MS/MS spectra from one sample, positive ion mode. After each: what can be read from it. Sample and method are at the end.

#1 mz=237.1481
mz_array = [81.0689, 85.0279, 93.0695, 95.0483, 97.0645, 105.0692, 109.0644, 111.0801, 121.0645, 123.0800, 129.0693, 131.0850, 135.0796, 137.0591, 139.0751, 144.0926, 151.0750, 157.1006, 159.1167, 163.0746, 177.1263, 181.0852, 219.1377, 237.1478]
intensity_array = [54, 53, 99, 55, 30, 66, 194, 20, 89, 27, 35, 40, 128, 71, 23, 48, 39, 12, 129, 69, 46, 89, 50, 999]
assignment = ["C6H9+", "C4H5O2+", "C7H9+", "C6H7O+", "C6H9O+", "C8H9+", "C7H9O+", "C7H11O+", "C8H9O+", "C8H11O+", "C10H9+", "", "C9H11O+", "C8H9O2+", "C8H11O2+ (loss of C6H10O)", "C11H12+•", "C9H11O2+ (loss of C5H10O)", "", "", "C10H11O2+ (loss of C4H10O)", "C12H17O+ (loss of C2H4O2)", "C10H13O3+ (loss of C4H8)", "C14H19O2+ (loss of H2O)", "C14H21O3+ (precursor)"]
Interpretation: Composition C14H21O3+; not identified further. Confidence 1.00. Elutes at 7.1 min.

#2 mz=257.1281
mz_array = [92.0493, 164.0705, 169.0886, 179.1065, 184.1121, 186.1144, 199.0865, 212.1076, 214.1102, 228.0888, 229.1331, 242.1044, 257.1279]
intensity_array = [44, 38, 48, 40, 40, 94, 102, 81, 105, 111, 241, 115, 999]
assignment = ["C6H6N+", "C9H10NO2+ (loss of C6H7N)", "", "C11H15O2+ (loss of C4H2N2)", "C13H14N+ (loss of C2H3NO2)", "C12H14N2+•", "C12H11N2O+ (loss of C3H6O)", "", "C13H14N2O+•", "C13H12N2O2+•", "C14H17N2O+ (loss of CO)", "C14H14N2O2+•", "C15H17N2O2+ (precursor)"]
Interpretation: Composition C15H17N2O2+; not identified further. Confidence 0.99. Elutes at 7.6 min.

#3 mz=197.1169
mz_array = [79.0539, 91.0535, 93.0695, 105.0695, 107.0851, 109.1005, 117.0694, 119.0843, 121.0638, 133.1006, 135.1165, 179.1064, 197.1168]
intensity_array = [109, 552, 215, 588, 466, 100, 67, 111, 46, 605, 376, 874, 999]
assignment = ["C6H7+", "C7H7+", "C7H9+", "C8H9+ (loss of C3H8O3)", "C8H11+ (loss of C3H6O3)", "C8H13+ (loss of C3H4O3)", "", "C9H11+ (loss of C2H6O3)", "C8H9O+ (loss of C3H8O2)", "", "C10H15+ (loss of CH2O3)", "C11H15O2+ (loss of H2O)", "C11H17O3+ (precursor)"]
Interpretation: Level 3: C11H16O3 | [M+H]+ | Loliolide or isomer | CC12CC(O)CC(C)(C)C1=CC(=O)O2. Compound class: Organoheterocyclic compounds / Benzofurans. Elutes at 5.9 min.

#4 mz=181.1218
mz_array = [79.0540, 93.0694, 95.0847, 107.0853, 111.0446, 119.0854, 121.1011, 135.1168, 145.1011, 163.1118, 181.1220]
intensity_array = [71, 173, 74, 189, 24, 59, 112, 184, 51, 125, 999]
assignment = ["C6H7+", "C7H9+ (loss of C4H8O2)", "C7H11+ (loss of C4H6O2)", "C8H11+ (loss of C3H6O2)", "C6H7O2+ (loss of C5H10)", "C9H11+ (loss of C2H6O2)", "", "C10H15+ (loss of CH2O2)", "", "C11H15O+ (loss of H2O)", "C11H17O2+ (precursor)"]
Interpretation: Level 3: C11H16O2 | [M+H]+ | Dihydroactinidiolide or isomer | CC1(C)CCCC2(C)OC(=O)C=C12. Belongs to Organoheterocyclic compounds / Benzofurans. Elutes at 7.6 min.

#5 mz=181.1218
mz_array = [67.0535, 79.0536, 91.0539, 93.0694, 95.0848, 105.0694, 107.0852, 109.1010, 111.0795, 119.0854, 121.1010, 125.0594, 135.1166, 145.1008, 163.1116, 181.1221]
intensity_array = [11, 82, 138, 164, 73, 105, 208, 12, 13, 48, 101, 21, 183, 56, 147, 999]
assignment = ["C5H7+", "C6H7+", "C7H7+ (loss of C4H10O2)", "C7H9+ (loss of C4H8O2)", "C7H11+ (loss of C4H6O2)", "C8H9+ (loss of C3H8O2)", "C8H11+ (loss of C3H6O2)", "C8H13+ (loss of C3H4O2)", "C7H11O+ (loss of C4H6O)", "C9H11+ (loss of C2H6O2)", "", "C7H9O2+ (loss of C4H8)", "C10H15+ (loss of CH2O2)", "", "C11H15O+ (loss of H2O)", "C11H17O2+ (precursor)"]
Interpretation: [M+H]+ of C11H16O2. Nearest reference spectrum Dihydroactinidiolide, C12(C)CCCC(C)(C)C1=CC(=O)O2; the fit is partial, so an isomer is as likely. Belongs to Organoheterocyclic compounds > Benzofurans. Elutes at 7.8 min.

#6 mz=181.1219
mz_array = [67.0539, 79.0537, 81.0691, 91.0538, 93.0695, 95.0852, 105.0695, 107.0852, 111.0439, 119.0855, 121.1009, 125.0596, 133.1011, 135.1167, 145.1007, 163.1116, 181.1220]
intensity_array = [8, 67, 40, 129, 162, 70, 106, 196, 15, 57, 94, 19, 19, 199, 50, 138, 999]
assignment = ["C5H7+", "C6H7+", "C6H9+", "C7H7+ (loss of C4H10O2)", "C7H9+ (loss of C4H8O2)", "C7H11+ (loss of C4H6O2)", "C8H9+ (loss of C3H8O2)", "C8H11+ (loss of C3H6O2)", "", "C9H11+ (loss of C2H6O2)", "", "C7H9O2+ (loss of C4H8)", "", "C10H15+ (loss of CH2O2)", "", "C11H15O+ (loss of H2O)", "C11H17O2+ (precursor)"]
Interpretation: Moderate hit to Dihydroactinidiolide, O1C(=O)C=C2C(C)(C)CCCC12C; C11H16O2 as [M+H]+. The formula is firmer than the structure. Compound class: Benzofurans. Elutes at 7.8 min.

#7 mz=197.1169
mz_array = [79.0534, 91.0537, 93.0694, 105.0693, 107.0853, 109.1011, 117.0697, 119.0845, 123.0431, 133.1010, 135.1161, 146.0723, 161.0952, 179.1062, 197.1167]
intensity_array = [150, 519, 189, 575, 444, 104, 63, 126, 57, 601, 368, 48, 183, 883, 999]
assignment = ["C6H7+", "C7H7+", "C7H9+", "C8H9+ (loss of C3H8O3)", "C8H11+ (loss of C3H6O3)", "C8H13+ (loss of C3H4O3)", "", "C9H11+ (loss of C2H6O3)", "C7H7O2+ (loss of C4H10O)", "", "C10H15+ (loss of CH2O3)", "", "C11H13O+ (loss of 2 H2O)", "C11H15O2+ (loss of H2O)", "C11H17O3+ (precursor)"]
Interpretation: Putatively Loliolide (C11H16O3, [M+H]+): CC1(C)CC(O)CC2(C)OC(=O)C=C12. Elutes at 5.9 min.

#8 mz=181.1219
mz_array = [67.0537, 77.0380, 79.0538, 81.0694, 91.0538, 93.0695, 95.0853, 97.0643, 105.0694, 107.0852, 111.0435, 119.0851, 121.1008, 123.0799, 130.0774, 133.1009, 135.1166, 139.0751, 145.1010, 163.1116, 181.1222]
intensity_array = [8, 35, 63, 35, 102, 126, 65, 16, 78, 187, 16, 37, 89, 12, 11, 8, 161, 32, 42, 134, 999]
assignment = ["C5H7+", "", "C6H7+", "C6H9+", "C7H7+ (loss of C4H10O2)", "C7H9+ (loss of C4H8O2)", "C7H11+ (loss of C4H6O2)", "C6H9O+ (loss of C5H8O)", "C8H9+ (loss of C3H8O2)", "C8H11+ (loss of C3H6O2)", "C6H7O2+ (loss of C5H10)", "C9H11+ (loss of C2H6O2)", "", "C8H11O+ (loss of C3H6O)", "", "", "C10H15+ (loss of CH2O2)", "C8H11O2+ (loss of C3H6)", "", "C11H15O+ (loss of H2O)", "C11H17O2+ (precursor)"]
Interpretation: [M+H]+ of C11H16O2. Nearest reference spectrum Dihydroactinidiolide, CC1(C)CCCC2(C)OC(=O)C=C12; the fit is partial, so an isomer is as likely. Elutes at 8.3 min.

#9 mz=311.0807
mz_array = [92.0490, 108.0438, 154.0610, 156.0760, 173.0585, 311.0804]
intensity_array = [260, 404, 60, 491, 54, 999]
assignment = ["C6H6N+ (piece *c1ccc(N)cc1)", "C6H6NO+", "C6H8N3O2+ (piece *Nc1cc(OC)nc(OC)n1)", "C6H10N3O2+ (piece *Nc1cc(OC)nc(OC)n1)", "", "C12H15N4O4S+ (precursor)"]
Interpretation: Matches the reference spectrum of Sulfadimethoxine. Formula C12H14N4O4S, ion [M+H]+, structure COc1cc(NS(=O)(=O)c2ccc(N)cc2)nc(OC)n1. Elutes at 7.0 min.

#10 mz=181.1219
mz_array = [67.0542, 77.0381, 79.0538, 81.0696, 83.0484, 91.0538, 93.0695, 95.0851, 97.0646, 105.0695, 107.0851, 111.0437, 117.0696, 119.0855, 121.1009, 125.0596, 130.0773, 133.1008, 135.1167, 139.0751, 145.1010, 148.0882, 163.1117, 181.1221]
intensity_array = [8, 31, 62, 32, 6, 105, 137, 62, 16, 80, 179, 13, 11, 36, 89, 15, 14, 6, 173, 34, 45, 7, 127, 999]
assignment = ["C5H7+", "C6H5+", "C6H7+", "C6H9+", "C5H7O+ (loss of C6H10O)", "C7H7+ (loss of C4H10O2)", "C7H9+ (loss of C4H8O2)", "C7H11+ (loss of C4H6O2)", "C6H9O+ (loss of C5H8O)", "C8H9+ (loss of C3H8O2)", "C8H11+ (loss of C3H6O2)", "C6H7O2+ (loss of C5H10)", "C9H9+ (loss of C2H8O2)", "C9H11+ (loss of C2H6O2)", "", "C7H9O2+ (loss of C4H8)", "", "", "C10H15+ (loss of CH2O2)", "C8H11O2+ (loss of C3H6)", "", "", "C11H15O+ (loss of H2O)", "C11H17O2+ (precursor)"]
Interpretation: [M+H]+ of C11H16O2. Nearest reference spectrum Dihydroactinidiolide, C1=C2C(C)(C)CCCC2(C)OC1=O; the fit is partial, so an isomer is as likely. Elutes at 8.3 min.

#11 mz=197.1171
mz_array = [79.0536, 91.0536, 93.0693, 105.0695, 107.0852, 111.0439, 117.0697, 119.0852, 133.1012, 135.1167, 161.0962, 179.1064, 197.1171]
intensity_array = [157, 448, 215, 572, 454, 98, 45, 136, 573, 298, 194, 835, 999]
assignment = ["C6H7+", "C7H7+", "C7H9+", "C8H9+ (loss of C3H8O3)", "C8H11+ (loss of C3H6O3)", "", "", "C9H11+ (loss of C2H6O3)", "", "C10H15+ (loss of CH2O3)", "C11H13O+ (loss of 2 H2O)", "C11H15O2+ (loss of H2O)", "C11H17O3+ (precursor)"]
Interpretation: C11H16O3, [M+H]+: Loliolide or an isomer (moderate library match). CC1(C)CC(O)CC2(C)OC(=O)C=C12. Elutes at 6.2 min.

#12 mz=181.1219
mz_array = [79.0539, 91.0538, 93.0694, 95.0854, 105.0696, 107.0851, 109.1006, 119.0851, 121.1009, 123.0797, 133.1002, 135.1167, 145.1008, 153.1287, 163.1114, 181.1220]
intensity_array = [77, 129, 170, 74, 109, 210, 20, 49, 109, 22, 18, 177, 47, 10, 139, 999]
assignment = ["C6H7+", "C7H7+ (loss of C4H10O2)", "C7H9+ (loss of C4H8O2)", "C7H11+ (loss of C4H6O2)", "C8H9+ (loss of C3H8O2)", "C8H11+ (loss of C3H6O2)", "C8H13+ (loss of C3H4O2)", "C9H11+ (loss of C2H6O2)", "", "C8H11O+ (loss of C3H6O)", "", "C10H15+ (loss of CH2O2)", "", "", "C11H15O+ (loss of H2O)", "C11H17O2+ (precursor)"]
Interpretation: Tentative: Dihydroactinidiolide (C11H16O2, [M+H]+), CC1(C)CCCC2(C)OC(=O)C=C12, or a close isomer. Class: Organoheterocyclic compounds / Benzofurans. Elutes at 8.0 min.

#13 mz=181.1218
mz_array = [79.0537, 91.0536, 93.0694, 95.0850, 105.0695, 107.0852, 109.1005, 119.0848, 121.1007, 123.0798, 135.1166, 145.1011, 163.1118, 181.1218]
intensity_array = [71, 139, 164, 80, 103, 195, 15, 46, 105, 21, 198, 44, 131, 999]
assignment = ["C6H7+", "C7H7+ (loss of C4H10O2)", "C7H9+ (loss of C4H8O2)", "C7H11+ (loss of C4H6O2)", "C8H9+ (loss of C3H8O2)", "C8H11+ (loss of C3H6O2)", "C8H13+ (loss of C3H4O2)", "C9H11+ (loss of C2H6O2)", "", "C8H11O+ (loss of C3H6O)", "C10H15+ (loss of CH2O2)", "", "C11H15O+ (loss of H2O)", "C11H17O2+ (precursor)"]
Interpretation: Likely formula C11H16O2 ([M+H]+, ion C11H17O2+). Confidence 0.98. Elutes at 8.1 min.
Candidates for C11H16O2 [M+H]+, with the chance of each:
Dihydroactinidiolide, CC1(C)CCCC2(C)OC(=O)C=C12 (14%)
other (86%)

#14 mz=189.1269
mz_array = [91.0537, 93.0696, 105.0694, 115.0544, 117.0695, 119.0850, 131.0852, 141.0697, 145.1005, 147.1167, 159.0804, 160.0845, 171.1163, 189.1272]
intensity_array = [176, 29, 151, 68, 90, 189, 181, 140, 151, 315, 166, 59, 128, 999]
assignment = ["C7H7+ (loss of C6H10O)", "C7H9+ (loss of C6H8O)", "C8H9+ (loss of C5H8O)", "C9H7+ (loss of C4H10O)", "C9H9+ (loss of C4H8O)", "C9H11+ (loss of C4H6O)", "", "C11H9+ (loss of C2H8O)", "", "", "C11H11O+ (loss of C2H6)", "", "", "C13H17O+ (precursor)"]
Interpretation: Composition C13H17O+; not identified further. Confidence 1.00. Elutes at 8.1 min.

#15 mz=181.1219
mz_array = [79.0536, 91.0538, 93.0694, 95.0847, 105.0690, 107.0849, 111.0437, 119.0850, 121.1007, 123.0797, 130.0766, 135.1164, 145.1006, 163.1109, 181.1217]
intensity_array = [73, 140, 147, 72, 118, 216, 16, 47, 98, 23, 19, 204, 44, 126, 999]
assignment = ["C6H7+", "C7H7+ (loss of C4H10O2)", "C7H9+ (loss of C4H8O2)", "C7H11+ (loss of C4H6O2)", "C8H9+ (loss of C3H8O2)", "C8H11+ (loss of C3H6O2)", "C6H7O2+ (loss of C5H10)", "C9H11+ (loss of C2H6O2)", "", "C8H11O+ (loss of C3H6O)", "", "C10H15+ (loss of CH2O2)", "", "C11H15O+ (loss of H2O)", "C11H17O2+ (precursor)"]
Interpretation: Likely formula C11H16O2 ([M+H]+, ion C11H17O2+). Confidence 0.85. Elutes at 8.0 min.

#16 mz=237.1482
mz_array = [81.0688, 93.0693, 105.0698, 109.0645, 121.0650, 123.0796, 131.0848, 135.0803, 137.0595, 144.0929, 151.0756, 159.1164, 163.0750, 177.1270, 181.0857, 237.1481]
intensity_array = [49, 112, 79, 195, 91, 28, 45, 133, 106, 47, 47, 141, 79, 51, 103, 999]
assignment = ["C6H9+", "C7H9+", "C8H9+", "C7H9O+", "C8H9O+", "C8H11O+", "", "C9H11O+", "C8H9O2+", "C11H12+•", "C9H11O2+ (loss of C5H10O)", "", "C10H11O2+ (loss of C4H10O)", "C12H17O+ (loss of C2H4O2)", "C10H13O3+ (loss of C4H8)", "C14H21O3+ (precursor)"]
Interpretation: Composition C14H21O3+; not identified further. Confidence 1.00. Elutes at 7.6 min.

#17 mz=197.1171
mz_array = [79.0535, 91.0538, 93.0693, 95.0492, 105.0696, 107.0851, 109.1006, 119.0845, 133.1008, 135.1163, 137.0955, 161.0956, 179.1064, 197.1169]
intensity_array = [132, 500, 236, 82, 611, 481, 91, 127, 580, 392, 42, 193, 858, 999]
assignment = ["C6H7+", "C7H7+", "C7H9+", "C6H7O+", "C8H9+ (loss of C3H8O3)", "C8H11+ (loss of C3H6O3)", "C8H13+ (loss of C3H4O3)", "C9H11+ (loss of C2H6O3)", "", "C10H15+ (loss of CH2O3)", "C9H13O+ (loss of C2H4O2)", "C11H13O+ (loss of 2 H2O)", "C11H15O2+ (loss of H2O)", "C11H17O3+ (precursor)"]
Interpretation: Likely formula C11H16O3 ([M+H]+, ion C11H17O3+). Confidence 0.97. Elutes at 5.9 min.
Candidates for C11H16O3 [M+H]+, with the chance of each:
Loliolide, CC1(C)CC(O)CC2(C)OC(=O)C=C12 (49%)
2-hydroxy-8-methyl-10-oxatricyclo[5.4.0.04,8]undecan-9-one, CC12C(=O)OCC3C(O)CC1CCC32 (8%)
8-hydroxy-5,5-dimethyl-4-oxatricyclo[5.2.1.02,6]decan-3-one, CC1(C)OC(=O)C2C3CC(O)C(C3)C21 (6%)
CC(C)(O)C1C2CC3OC(=O)C1C3C2 (3%)
other (34%)

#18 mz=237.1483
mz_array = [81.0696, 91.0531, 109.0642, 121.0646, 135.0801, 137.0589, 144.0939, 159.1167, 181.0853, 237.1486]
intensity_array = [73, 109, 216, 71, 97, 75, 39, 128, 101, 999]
assignment = ["C6H9+", "C7H7+", "C7H9O+", "C8H9O+", "C9H11O+", "C8H9O2+", "C11H12+•", "", "C10H13O3+ (loss of C4H8)", "C14H21O3+ (precursor)"]
Interpretation: Composition C14H21O3+; not identified further. Confidence 1.00. Elutes at 7.1 min.

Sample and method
Species: Dictyota menstrualis
Acquired on: impact II
Preparation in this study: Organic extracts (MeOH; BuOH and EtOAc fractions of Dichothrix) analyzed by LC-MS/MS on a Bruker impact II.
Data set: Sea Urchin Feeding studies
Keywords: cyanobacteria, algae, sea urchin, molassamide, dictyol B
MassIVE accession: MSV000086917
